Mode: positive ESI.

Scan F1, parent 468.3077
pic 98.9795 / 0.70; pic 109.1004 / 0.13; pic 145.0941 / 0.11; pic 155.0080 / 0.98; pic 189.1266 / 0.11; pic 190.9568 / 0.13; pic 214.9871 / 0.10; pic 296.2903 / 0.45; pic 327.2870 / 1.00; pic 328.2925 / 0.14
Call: lysophosphatidylethanolamine; LPE 17:0; C22H46NO7P; [M+H]+. The spectrum gives chain length, not branching or attachment site. Elutes at 411 s.
Annotated peaks: 109.1004 C8H13+; 155.0080 C3H8O5P+; 189.1266 C13H17O+; 296.2903 C19H38NO+; 327.2870 C20H39O3+

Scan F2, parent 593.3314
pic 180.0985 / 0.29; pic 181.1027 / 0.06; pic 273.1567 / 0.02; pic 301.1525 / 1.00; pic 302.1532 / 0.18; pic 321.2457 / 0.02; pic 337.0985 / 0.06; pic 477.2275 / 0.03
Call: Likely formula C33H44N4O6 ([M+H]+, ion C33H45N4O6+). Class: Tetrapyrroles and derivatives. Elutes at 429 s.
Annotated peaks: 301.1525 C17H21N2O3+
Structure candidates for C33H44N4O6 [M+H]+, most likely first: Urobilinogen, CCC1=C(C)C(Cc2[nH]c(Cc3[nH]c(CC4NC(=O)C(C)=C4CC)c(C)c3CCC(=O)O)c(CCC(=O)O)c2C)NC1=O 0.45; other 0.55

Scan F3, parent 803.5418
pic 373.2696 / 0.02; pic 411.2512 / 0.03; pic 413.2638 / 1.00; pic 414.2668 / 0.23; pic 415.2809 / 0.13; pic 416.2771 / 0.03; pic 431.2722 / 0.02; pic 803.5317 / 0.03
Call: Composition C48H76NaO8+; not identified further. Class: Steroids and steroid derivatives. Elutes at 347 s.
Annotated peaks: 415.2809 C26H39O4+; 803.5317 C48H76NaO8+ (precursor)

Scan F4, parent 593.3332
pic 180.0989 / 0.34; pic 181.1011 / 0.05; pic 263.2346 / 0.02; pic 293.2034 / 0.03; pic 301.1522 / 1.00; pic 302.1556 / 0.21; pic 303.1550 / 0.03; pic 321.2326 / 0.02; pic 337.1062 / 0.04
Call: Likely formula C33H44N4O6 ([M+H]+, ion C33H45N4O6+). Class: Tetrapyrroles and derivatives. Elutes at 430 s.
Annotated peaks: 301.1522 C17H21N2O3+
Structure candidates for C33H44N4O6 [M+H]+, most likely first: Urobilinogen, CCC1=C(C)C(Cc2[nH]c(Cc3[nH]c(CC4NC(=O)C(C)=C4CC)c(C)c3CCC(=O)O)c(CCC(=O)O)c2C)NC1=O 0.45; other 0.55

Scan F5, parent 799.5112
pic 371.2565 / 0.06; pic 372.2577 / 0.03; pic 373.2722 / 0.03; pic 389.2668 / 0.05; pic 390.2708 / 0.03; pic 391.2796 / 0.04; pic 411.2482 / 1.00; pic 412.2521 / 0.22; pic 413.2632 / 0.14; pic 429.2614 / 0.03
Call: Composition C48H72NaO8+; not identified further. Class: Steroids and steroid derivatives. Elutes at 362 s.
Annotated peaks: 371.2565 C24H35O3+; 389.2668 C24H37O4+

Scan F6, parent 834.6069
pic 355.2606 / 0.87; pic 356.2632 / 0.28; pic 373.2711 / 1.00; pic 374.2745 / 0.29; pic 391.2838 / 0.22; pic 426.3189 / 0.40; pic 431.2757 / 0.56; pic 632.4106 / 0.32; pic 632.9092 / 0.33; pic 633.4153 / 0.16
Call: Composition C48H84NO10+; not identified further. Class: Steroids and steroid derivatives. Elutes at 307 s.
Annotated peaks: 355.2606 C24H35O2+; 373.2711 C24H37O3+; 391.2838 C27H37NO+•; 426.3189 C24H44NO5+; 431.2757 C26H39O5+; 632.4106 C36H58NO8+; 633.4153 C36H59NO8+•

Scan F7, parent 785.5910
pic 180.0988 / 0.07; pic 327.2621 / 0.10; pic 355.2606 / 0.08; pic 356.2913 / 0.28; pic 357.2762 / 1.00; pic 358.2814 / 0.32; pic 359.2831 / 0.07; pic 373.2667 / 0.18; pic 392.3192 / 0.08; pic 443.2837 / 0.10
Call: Composition C48H81O8+; not identified further. Elutes at 342 s.
Annotated peaks: 355.2606 C24H35O2+; 357.2762 C24H37O2+

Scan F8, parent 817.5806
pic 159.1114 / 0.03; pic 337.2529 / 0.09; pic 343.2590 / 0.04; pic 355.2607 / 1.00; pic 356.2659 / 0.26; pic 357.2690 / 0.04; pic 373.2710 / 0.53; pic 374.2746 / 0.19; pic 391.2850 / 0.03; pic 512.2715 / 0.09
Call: Composition C48H81O10+; not identified further. Class: Steroids and steroid derivatives. Elutes at 300 s.
Annotated peaks: 337.2529 C17H37O6+; 355.2607 C24H35O2+; 373.2710 C24H37O3+

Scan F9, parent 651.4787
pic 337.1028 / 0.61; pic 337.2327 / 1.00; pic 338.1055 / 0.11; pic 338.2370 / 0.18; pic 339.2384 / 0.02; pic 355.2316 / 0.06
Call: Composition C36H68NaO8+; not identified further. Elutes at 352 s.

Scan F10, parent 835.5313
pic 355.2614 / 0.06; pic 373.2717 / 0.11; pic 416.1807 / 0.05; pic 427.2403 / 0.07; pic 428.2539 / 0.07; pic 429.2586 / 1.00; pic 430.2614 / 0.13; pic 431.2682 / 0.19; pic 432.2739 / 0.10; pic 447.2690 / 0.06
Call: Composition C48H76NaO10+; not identified further. Class: Steroids and steroid derivatives. Elutes at 327 s.
Annotated peaks: 355.2614 C24H35O2+; 373.2717 C24H37O3+

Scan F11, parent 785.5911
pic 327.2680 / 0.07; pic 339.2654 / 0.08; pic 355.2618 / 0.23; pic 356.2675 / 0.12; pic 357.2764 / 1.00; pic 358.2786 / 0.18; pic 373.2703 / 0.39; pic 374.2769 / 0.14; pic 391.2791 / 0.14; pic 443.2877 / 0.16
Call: Composition C48H81O8+; not identified further. Class: Steroids and steroid derivatives. Elutes at 344 s.
Annotated peaks: 339.2654 C24H35O+; 356.2675 C24H36O2+•; 357.2764 C24H37O2+; 373.2703 C24H37O3+; 374.2769 C24H38O3+•; 391.2791 C24H39O4+
Structure candidates for C24H40O4 [2M+H]+, most likely first: Deoxycholic acid, CC(CCC(=O)O)C1CCC2C3CCC4CC(O)CCC4(C)C3CC(O)C12C 0.30; ChenoDeoxyCholic acid, CC(CCC(=O)O)C1CCC2C3C(O)CC4CC(O)CCC4(C)C3CCC12C 0.13; Hyodeoxycholic acid, CC(CCC(=O)O)C1CCC2C3CC(O)C4CC(O)CCC4(C)C3CCC12C 0.05; CC(CCC(=O)O)C1CCC2C3CCC4CC(O)CCC4(C)C3C(O)CC12C 0.04; 1beta,3alpha-Dihydroxy-5beta-cholan-24-oic Acid, CC(CCC(=O)O)C1CCC2C3CCC4CC(O)CC(O)C4(C)C3CCC12C 0.03; other 0.45

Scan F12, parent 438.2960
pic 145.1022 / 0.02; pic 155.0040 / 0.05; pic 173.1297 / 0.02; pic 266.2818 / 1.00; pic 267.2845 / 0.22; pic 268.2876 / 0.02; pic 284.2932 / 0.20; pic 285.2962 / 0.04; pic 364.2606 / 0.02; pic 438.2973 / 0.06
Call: Likely formula C21H44NO6P ([M+H]+, ion C21H45NO6P+). Class: Glycerophospholipids. Elutes at 409 s.
Annotated peaks: 266.2818 C18H36N+; 284.2932 C18H38NO+; 438.2973 C21H45NO6P+ (precursor)

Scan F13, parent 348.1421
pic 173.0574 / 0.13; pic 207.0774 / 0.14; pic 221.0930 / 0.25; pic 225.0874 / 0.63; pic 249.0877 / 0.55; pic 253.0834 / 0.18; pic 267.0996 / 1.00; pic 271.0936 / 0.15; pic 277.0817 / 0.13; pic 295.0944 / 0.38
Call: Likely formula C18H18O6 ([M+NH4]+, ion C18H22NO6+). Elutes at 246 s.
Annotated peaks: 173.0574 C11H9O2+; 207.0774 C15H11O+; 221.0930 C16H13O+; 225.0874 C15H13O2+; 249.0877 C17H13O2+; 253.0834 C16H13O3+; 267.0996 C17H15O3+; 271.0936 C16H15O4+; 277.0817 C18H13O3+; 295.0944 C18H15O4+

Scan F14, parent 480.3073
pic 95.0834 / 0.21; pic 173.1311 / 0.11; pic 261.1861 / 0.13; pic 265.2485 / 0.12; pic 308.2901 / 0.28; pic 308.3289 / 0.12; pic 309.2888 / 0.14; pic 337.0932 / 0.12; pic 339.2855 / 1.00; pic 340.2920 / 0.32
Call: [M+H]+ of LPE 18:1, C23H46NO7P (rule-based lipid annotation). Elutes at 407 s.
Annotated peaks: 95.0834 C7H11+; 173.1311 C13H17+; 265.2485 C18H33O+; 308.2901 C20H38NO+; 308.3289 C21H42N+; 339.2855 C21H39O3+

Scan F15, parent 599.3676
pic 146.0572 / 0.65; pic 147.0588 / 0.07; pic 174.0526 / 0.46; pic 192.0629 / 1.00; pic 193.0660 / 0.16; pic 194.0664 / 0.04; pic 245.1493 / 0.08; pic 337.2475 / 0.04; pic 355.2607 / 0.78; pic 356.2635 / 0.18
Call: Likely formula C34H47NO7 ([M+NH4]+, ion C34H51N2O7+). Class: Steroids and steroid derivatives. Elutes at 384 s.
Annotated peaks: 174.0526 C10H8NO2+; 192.0629 C10H10NO3+; 245.1493 C16H21O2+; 355.2607 C24H35O2+
Structure candidates for C34H47NO7 [M+NH4]+, most likely first: CC(CCC(=O)O)C1CCC2C3C(O)CC4CC(OC(=O)CC5C(=O)Nc6ccccc65)CCC4(C)C3CC(O)C12C (in silico) 0.15; other 0.85

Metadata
Species: Mus musculus
Instrument: maXis
Strain: C57BL/6NHsd
Material: feces
Dataset: Letrozole Treated Mice Fecal Metabolome
